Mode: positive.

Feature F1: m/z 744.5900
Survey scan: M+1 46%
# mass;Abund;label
81.070;0.12;C6H9+
83.085;0.13;C6H11+
95.085;0.17;C7H11+
97.065;0.05;C6H9O+
97.101;0.12;C7H13+
109.101;0.11;C8H13+
111.117;0.06;C8H15+
121.101;0.12;C9H13+
123.116;0.05;C9H15+
135.117;0.10;C10H15+
149.132;0.05;C11H17+
308.336;0.08;
309.335;0.07;
339.289;1.00;C21H39O3+
340.293;0.83;
353.305;0.56;C22H41O3+
354.308;0.52;
392.293;0.12;C20H43NO4P+
393.296;0.09;
406.308;0.19;C21H45NO4P+
407.311;0.17;
604.573;0.05;
Annotation?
Composition C42H83NO7P+; not identified further. Class: Glycerophospholipids. tR 17.2 min. CE 30.

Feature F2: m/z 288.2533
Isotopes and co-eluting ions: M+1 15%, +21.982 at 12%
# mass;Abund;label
77.103;0.10;
88.075;0.42;C4H10NO+
106.086;1.00;C4H12NO2+ (C12H22O lost)
130.997;0.09;
227.201;0.18;C14H27O2+ (C2H7NO lost)
288.253;0.14;precursor
Which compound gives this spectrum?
[M+H]+ of C16H33NO3: Lauryl diethanolamide, CCCCCCCCCCCC(=O)N(CCO)CCO, or an isomer much like it. Class: Fatty Acyls. tR 17.2 min. CE 30.
Candidates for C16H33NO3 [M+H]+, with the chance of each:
- 0.16 Lauryl diethanolamide, CCCCCCCCCCCC(=O)N(CCO)CCO
- 0.84 other

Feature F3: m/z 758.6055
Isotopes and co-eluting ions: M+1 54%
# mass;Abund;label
81.070;0.15;C6H9+
83.085;0.20;C6H11+
85.101;0.40;C6H13+
95.086;0.08;C7H11+
97.101;0.16;C7H13+
109.102;0.11;C8H13+
111.117;0.17;C8H15+
184.073;0.20;C5H15NO4P+
192.066;0.11;C10H10NO3+
321.315;0.09;C22H41O+
420.322;0.09;C22H47NO4P+
531.582;0.08;
617.586;1.00;C41H77O3+ (C2H8NO4P lost)
618.592;0.10;
Which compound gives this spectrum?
Composition C43H85NO7P+; not identified further. Class: Glycerophospholipids. tR 17.2 min. CE 30.

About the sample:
Organism: Caenorhabditis elegans
Mass spectrometer: Thermo Orbitrap ID-X Tribrid
Genotype: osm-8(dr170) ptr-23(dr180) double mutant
Medium: NGM plates with OP50, 51 mM NaCl
Time: day 1 adult
Method: positive mode lipidomics, C18
Material: whole worms (day 1 adults)
Sample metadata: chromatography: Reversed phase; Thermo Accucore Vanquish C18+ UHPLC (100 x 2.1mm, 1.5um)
Study: Soma to neuron communication links stress adaptation to stress avoidance behavior
Accession: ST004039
